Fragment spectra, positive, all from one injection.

{"spectrum": 1, "precursor_mz": 211.0969, "charge": "1+", "peak_list": [[86.0965, 3], [91.0543, 4, "C7H7+ (loss of C4H8O4)"], [93.0700, 7, "C7H9+ (loss of C4H6O4)"], [103.0543, 3], [121.0648, 13, "C8H9O+ (loss of C3H6O3)"], [133.0649, 3], [149.0599, 36, "C9H9O2+ (loss of C2H6O2)"], [161.0597, 5, "C10H9O2+ (loss of CH6O2)"], [166.0626, 6], [167.0704, 100, "C9H11O3+ (loss of C2H4O)"], [181.0860, 33, "C10H13O3+ (loss of CH2O)"], [211.0963, 4, "C11H15O4+ precursor"]]}
Annotation: The ion is C11H15O4+. Eluted at 0.5 min.

{"spectrum": 2, "precursor_mz": 154.0500, "charge": "1+", "peak_list": [[92.0496, 5, "C6H6N+ (loss of CH2O3)"], [95.0128, 3], [108.0445, 4, "C6H6NO+ (loss of CH2O2)"], [111.0315, 16, "C5H5NO2+•"], [126.0550, 92, "C6H8NO2+ (loss of CO)"], [130.9821, 4], [136.0394, 29, "C7H6NO2+ (loss of H2O)"], [154.0500, 100, "C7H8NO3+ precursor"]]}
Annotation: Ion C7H8NO3+, likely [M+H]+ of C7H7NO3; structure open. Eluted at 0.5 min.

{"spectrum": 3, "precursor_mz": 202.1074, "charge": "1+", "peak_list": [[84.0445, 10, "C4H6NO+ (loss of C5H10O3)"], [84.0807, 36, "C5H10N+ (loss of C4H6O4)"], [85.0649, 7, "C5H9O+ (loss of C4H7NO3)"], [88.0392, 7, "C3H6NO2+ (loss of C6H10O2)"], [98.0603, 10, "C5H8NO+ (loss of C4H8O3)"], [102.0914, 46, "C5H12NO+ (loss of C4H4O3)"], [110.0965, 10, "C7H12N+ (loss of C2H4O4)"], [114.0548, 44, "C5H8NO2+ (loss of C4H8O2)"], [116.0705, 48, "C5H10NO2+ (loss of C4H6O2)"], [130.0863, 100, "C6H12NO2+ (loss of C3H4O2)"], [142.0498, 35, "C6H8NO3+ (loss of C3H8O)"], [142.0860, 21, "C7H12NO2+ (loss of C2H4O2)"], [144.1024, 11, "C7H14NO2+ (loss of C2H2O2)"], [156.0657, 38, "C7H10NO3+ (loss of C2H6O)"], [156.1021, 56, "C8H14NO2+ (loss of CH2O2)"], [156.1388, 11], [160.0971, 11, "C7H14NO3+ (loss of C2H2O)"], [161.9552, 6], [170.0443, 5], [184.0610, 9], [184.0970, 33, "C9H14NO3+ (loss of H2O)"], [184.1351, 6], [202.1073, 27, "C9H16NO4+ precursor"]]}
Annotation: The ion is C9H16NO4+. Class: Carboxylic acids and derivatives. Eluted at 0.5 min.

{"spectrum": 4, "precursor_mz": 312.1287, "charge": "1+", "peak_list": [[81.0337, 10, "C5H5O+"], [85.0285, 80, "C4H5O2+"], [87.0077, 32, "C3H3O3+"], [97.0285, 38, "C5H5O2+"], [99.0441, 12, "C5H7O2+"], [105.0183, 100, "C3H5O4+"], [108.0444, 3], [109.0284, 25, "C6H5O2+"], [127.0390, 93, "C6H7O3+ (loss of C5H15NO6)"], [129.0186, 3], [145.0495, 37, "C6H9O4+ (loss of C5H13NO5)"], [150.0549, 6, "C8H8NO2+ (loss of C3H14O7)"], [159.0288, 14, "C6H7O5+ (loss of C5H15NO4)"], [189.0396, 3], [213.0393, 4], [231.0499, 27, "C9H11O7+ (loss of C2H11NO2)"], [249.0611, 7, "C9H13O8+ (loss of C2H9NO)"]]}
Annotation: Ion C11H22NO9+, likely [M+NH4]+ of C11H18O9; structure open. Class: Organooxygen compounds. Eluted at 0.6 min.
Possible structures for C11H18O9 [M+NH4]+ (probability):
- CCOC1OC(COC(=O)CC(=O)O)C(O)C(O)C1O (in silico): 0.19
- not listed: 0.81

{"spectrum": 5, "precursor_mz": 655.3344, "charge": "1+", "peak_list": [[84.0809, 6, "C5H10N+"], [98.0966, 7, "C6H12N+"], [100.0757, 1, "C5H10NO+"], [112.1121, 15, "C7H14N+"], [113.0712, 1, "C5H9N2O+"], [129.1387, 12, "C7H17N2+"], [141.8171, 1], [155.1181, 16, "C8H15N2O+"], [169.1339, 1, "C9H17N2O+"], [171.1494, 1, "C9H19N2O+"], [184.1446, 1, "C9H18N3O+"], [198.1605, 8, "C10H20N3O+"], [212.1762, 10, "C11H22N3O+"], [225.0911, 1, "C15H13O2+"], [229.2023, 6, "C11H25N4O+"], [237.0916, 1, "C16H13O2+"], [238.1564, 1], [240.1702, 6, "C12H22N3O2+"], [247.0775, 1, "C5H15N2O9+"], [251.0703, 7, "C16H11O3+"], [251.1066, 1, "C17H15O2+"], [253.0867, 1, "C16H13O3+"], [265.0855, 6, "C17H13O3+"], [320.3465, 1], [322.1440, 3, "C20H20NO3+"], [348.1238, 2, "C21H18NO4+"], [419.1967, 2, "C25H27N2O4+"], [464.2579, 1], [476.2579, 3], [493.2826, 4, "C28H37N4O4+ (loss of C6H10O5)"], [510.2093, 1], [551.6600, 1], [581.2548, 1], [626.3043, 5, "C33H44N3O9+ (loss of CH3N)"], [638.3095, 6, "C34H44N3O9+ (loss of NH3)"], [655.3347, 100, "C34H47N4O9+ precursor"]]}
Annotation: Ion C34H47N4O9+, likely [M+H]+ of C34H46N4O9; structure open. Eluted at 0.6 min.

{"spectrum": 6, "precursor_mz": 251.0661, "charge": "1+", "peak_list": [[86.0236, 6, "C3H4NO2+ (loss of C8H7NO3)"], [110.0601, 4, "C6H8NO+ (loss of C5H3NO4)"], [132.0660, 3], [138.0548, 8, "C7H8NO2+ (loss of C4H3NO3)"], [166.0500, 98, "C8H8NO3+ (loss of C3H3NO2)"], [207.0764, 14, "C10H11N2O3+ (loss of CO2)"], [251.0662, 100, "C11H11N2O5+ precursor"]]}
Annotation: Tentative composition C11H11N2O5+. Possibly formed in the source. Eluted at 0.6 min.

{"spectrum": 7, "precursor_mz": 171.0652, "charge": "1+", "peak_list": [[83.0494, 4, "C5H7O+ (loss of C3H4O3)"], [83.0856, 6, "C6H11+ (loss of C2O4)"], [89.0710, 30], [93.0335, 2], [100.1119, 4], [111.0441, 50, "C6H7O2+ (loss of C2H4O2)"], [121.0396, 3], [125.0235, 6, "C6H5O3+ (loss of C2H6O)"], [139.0027, 6], [139.0390, 100, "C7H7O3+ (loss of CH4O)"], [171.0659, 10, "C8H11O4+ precursor"]]}
Annotation: Ion C8H11O4+, likely [M+H]+ of C8H10O4; structure open. Eluted at 0.7 min.

{"spectrum": 8, "precursor_mz": 339.1283, "charge": "1+", "peak_list": [[81.0337, 26, "C5H5O+"], [85.0286, 100, "C4H5O2+"], [87.0077, 34, "C3H3O3+"], [97.0287, 25, "C5H5O2+"], [99.0440, 11, "C5H7O2+"], [101.0596, 13, "C5H9O2+"], [105.0183, 82, "C3H5O4+"], [109.0286, 25, "C6H5O2+"], [127.0390, 92, "C6H7O3+"], [145.0495, 10, "C6H9O4+ (loss of C7H14O6)"], [168.0023, 6], [189.0379, 6], [192.9401, 5], [231.0502, 11]]}
Annotation: Ion C13H23O10+, likely [M+H]+ of C13H22O10; structure open. Eluted at 0.8 min.

{"spectrum": 9, "precursor_mz": 234.1700, "charge": "1+", "peak_list": [[83.0161, 2], [84.0809, 23, "C5H10N+ (loss of C6H14O4)"], [87.0441, 4, "C4H7O2+ (loss of C7H17NO2)"], [88.0395, 24, "C3H6NO2+ (loss of C8H18O2)"], [98.0600, 29, "C5H8NO+ (loss of C6H16O3)"], [98.0963, 6, "C6H12N+ (loss of C5H12O4)"], [102.0913, 22, "C5H12NO+ (loss of C6H12O3)"], [116.0706, 100, "C5H10NO2+ (loss of C6H14O2)"], [116.1068, 14, "C6H14NO+ (loss of C5H10O3)"], [130.0863, 83, "C6H12NO2+ (loss of C5H12O2)"], [144.1021, 49, "C7H14NO2+ (loss of C4H10O2)"], [155.9181, 3], [210.9499, 5], [216.1590, 4], [230.2414, 3]]}
Annotation: The ion is C11H24NO4+. Eluted at 0.9 min.

{"spectrum": 10, "precursor_mz": 198.0761, "charge": "1+", "peak_list": [[81.0336, 6, "C5H5O+ (loss of C4H7NO3)"], [82.0655, 7, "C5H8N+ (loss of C4H4O4)"], [96.0441, 9, "C5H6NO+ (loss of C4H6O3)"], [96.0809, 7, "C6H10N+ (loss of C3H2O4)"], [123.0435, 7, "C7H7O2+ (loss of C2H5NO2)"], [124.0393, 6, "C6H6NO2+ (loss of C3H6O2)"], [124.0756, 100, "C7H10NO+ (loss of C2H2O3)"], [128.0704, 8, "C6H10NO2+ (loss of C3H2O2)"], [140.0706, 73, "C7H10NO2+ (loss of C2H2O2)"], [141.0745, 7], [152.0346, 32, "C7H6NO3+ (loss of C2H6O)"], [152.0705, 78, "C8H10NO2+ (loss of CH2O2)"], [155.0578, 23, "C7H9NO3+•"], [165.0419, 6], [170.0807, 23, "C8H12NO3+ (loss of CO)"], [174.9845, 25], [176.8879, 4], [180.0287, 43], [198.0767, 40, "C9H12NO4+ precursor"]]}
Annotation: Ion C9H12NO4+, likely [M+H]+ of C9H11NO4; structure open. Eluted at 0.9 min.

{"spectrum": 11, "precursor_mz": 320.0973, "charge": "1+", "peak_list": [[80.0173, 5], [100.0397, 8, "C4H6NO2+"], [120.8658, 6], [130.9933, 5], [142.0503, 13, "C6H8NO3+ (loss of C6H10O6)"], [182.0449, 8, "C8H8NO4+ (loss of C4H10O5)"], [188.0554, 100, "C7H10NO5+ (loss of C5H8O4)"], [226.0323, 6], [228.0508, 12, "C9H10NO6+ (loss of C3H8O3)"], [250.8069, 6], [258.0622, 10, "C10H12NO7+ (loss of C2H6O2)"]]}
Annotation: Formula only (level 4): ion C12H18NO9+; adduct uncertain. Eluted at 1.0 min.

{"spectrum": 12, "precursor_mz": 356.1556, "charge": "1+", "peak_list": [[81.0337, 16, "C5H5O+"], [85.0285, 70, "C4H5O2+"], [87.0077, 30, "C3H3O3+"], [97.0284, 22, "C5H5O2+"], [99.0438, 11, "C5H7O2+"], [101.0597, 18, "C5H9O2+"], [105.0182, 78, "C3H5O4+"], [109.0284, 29, "C6H5O2+"], [111.0444, 3], [127.0389, 100, "C6H7O3+"], [145.0491, 18, "C6H9O4+"], [159.0289, 8, "C6H7O5+ (loss of C7H19NO5)"], [181.0861, 9, "C10H13O3+ (loss of C3H13NO7)"], [189.0395, 3], [199.0965, 6, "C10H15O4+ (loss of C3H11NO6)"], [213.0393, 2], [231.0497, 27], [249.0612, 3], [285.0962, 13, "C13H17O7+ (loss of H9NO3)"], [303.1070, 37, "C13H19O8+ (loss of 2 H2O + NH3)"]]}
Annotation: Ion C13H26NO10+, likely [M+NH4]+ of C13H22O10; structure open. Eluted at 1.1 min.

{"spectrum": 13, "precursor_mz": 303.1070, "charge": "1+", "peak_list": [[81.0336, 17, "C5H5O+"], [85.0285, 8, "C4H5O2+"], [97.0283, 3], [98.8867, 3], [99.0440, 7, "C5H7O2+"], [101.0597, 100, "C5H9O2+"], [109.0287, 3], [111.0436, 3], [113.9834, 3], [127.0390, 15, "C6H7O3+ (loss of C7H12O5)"], [137.0607, 4], [177.9928, 4], [261.0540, 5], [285.0967, 12, "C13H17O7+ (loss of H2O)"]]}
Annotation: The ion is C13H19O8+. This ion alone may not settle the call. Eluted at 1.1 min.

{"spectrum": 14, "precursor_mz": 234.1129, "charge": "1+", "peak_list": [[88.0218, 4], [88.0394, 18, "C3H6NO2+ (loss of C10H10O)"], [98.0964, 13, "C6H12N+ (loss of C7H4O3)"], [102.0913, 4], [116.0704, 5, "C5H10NO2+ (loss of C8H6O)"], [116.1066, 6], [130.0862, 16, "C6H12NO2+ (loss of C7H4O)"], [144.1022, 50], [145.0284, 16, "C9H5O2+ (loss of C4H11NO)"], [177.0548, 89, "C10H9O3+ (loss of C3H7N)"], [196.8163, 3], [206.0681, 4], [234.1125, 100, "C13H16NO3+ precursor"]]}
Annotation: Ion C13H16NO3+, likely [M+H]+ of C13H15NO3; structure open. Eluted at 1.2 min.
Possible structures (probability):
- COc1cc(C=CC(=O)NC2CC2)ccc1O as [M+H]+ (in silico): 0.10
- Feruloyl allylamine, C=CCNC(=O)C=Cc1ccc(O)c(OC)c1 as [M+H]+: 0.08
- COc1cc(C=CC(=O)NCCCO)ccc1O as [M+H-H2O]+ (in silico): 0.04
- not listed: 0.78

{"spectrum": 15, "precursor_mz": 485.3590, "charge": "1+", "peak_list": [[102.0915, 58, "C5H12NO+"], [128.0231, 4], [128.1073, 6, "C7H14NO+"], [140.0870, 4], [184.1694, 36, "C11H22NO+"], [302.1942, 5], [355.2466, 5, "C20H35O5+ (loss of C6H14N2O)"], [385.2714, 6, "C20H37N2O5+ (loss of C6H12O)"], [396.1195, 5], [485.3584, 100, "C26H49N2O6+ precursor"]]}
Annotation: Ion C26H49N2O6+, likely [M+H]+ of C26H48N2O6; structure open. Class: Piperidines. Eluted at 1.2 min.
Possible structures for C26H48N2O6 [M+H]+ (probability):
- CC1(C)CC(OC(=O)CCC(=O)OC2CC(C)(C)N(CCO)C(C)(C)C2)CC(C)(C)N1CCO: 0.49
- CCON1C(C)(C)CC(OC(=O)CCC(=O)OC2CC(C)(C)N(OCC)C(C)(C)C2)CC1(C)C: 0.05
- not listed: 0.46

{"spectrum": 16, "precursor_mz": 326.1444, "charge": "1+", "peak_list": [[81.0336, 8, "C5H5O+"], [85.0285, 73, "C4H5O2+"], [87.0077, 32, "C3H3O3+"], [97.0284, 35, "C5H5O2+"], [99.0442, 12, "C5H7O2+"], [105.0182, 100, "C3H5O4+"], [108.0444, 2], [109.0285, 24, "C6H5O2+"], [127.0390, 83, "C6H7O3+ (loss of C6H17NO6)"], [129.0180, 2], [145.0496, 26, "C6H9O4+ (loss of C6H15NO5)"], [159.0288, 8, "C6H7O5+ (loss of C6H17NO4)"], [213.0390, 5, "C9H9O6+ (loss of C3H15NO3)"], [213.1235, 6], [231.0500, 28, "C9H11O7+ (loss of C3H13NO2)"], [249.0606, 7, "C9H13O8+ (loss of C3H11NO)"]]}
Annotation: Ion C12H24NO9+, likely [M+NH4]+ of C12H20O9; structure open. Eluted at 1.3 min.
Possible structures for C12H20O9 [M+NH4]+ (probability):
- CC(C)OC1OC(COC(=O)CC(=O)O)C(O)C(O)C1O (in silico): 0.15
- CCCOC1OC(COC(=O)CC(=O)O)C(O)C(O)C1O (in silico): 0.07
- not listed: 0.78

{"spectrum": 17, "precursor_mz": 346.2224, "charge": "1+", "peak_list": [[81.0702, 3], [84.0809, 5, "C5H10N+"], [102.0914, 100, "C5H12NO+"], [123.1169, 19, "C9H15+"], [128.1071, 4], [184.1696, 3], [303.1270, 3], [346.2228, 69, "C17H32NO6+ precursor"]]}
Annotation: Ion C17H32NO6+, likely [M+H]+ of C17H31NO6; structure open. Eluted at 1.3 min.
Possible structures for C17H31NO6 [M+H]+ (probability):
- CC1(C)CC(OC(=O)CCC(=O)OCCO)CC(C)(C)N1CCO (in silico): 0.16
- CC1(C)CC(OCCOC(=O)CCC(=O)O)CC(C)(C)N1CCO (in silico): 0.05
- not listed: 0.79

{"spectrum": 18, "precursor_mz": 169.1337, "charge": "1+", "peak_list": [[109.0647, 2], [110.0599, 2], [124.0757, 10, "C7H10NO+ (loss of C2H7N)"], [124.1122, 7, "C8H14N+ (loss of CH3NO)"], [141.0546, 2], [152.1070, 80, "C9H14NO+ (loss of NH3)"], [169.1336, 100, "C9H17N2O+ precursor"]]}
Annotation: The ion is C9H17N2O+. Eluted at 1.3 min.

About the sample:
Organism or sample type: Zea mays
Acquired on: Q-Exactive
Preparation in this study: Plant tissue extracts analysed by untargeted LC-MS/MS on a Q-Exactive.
This injection: treatment: uninoculated control; material: root; time: time point T4
Project: Corn Time Laps II
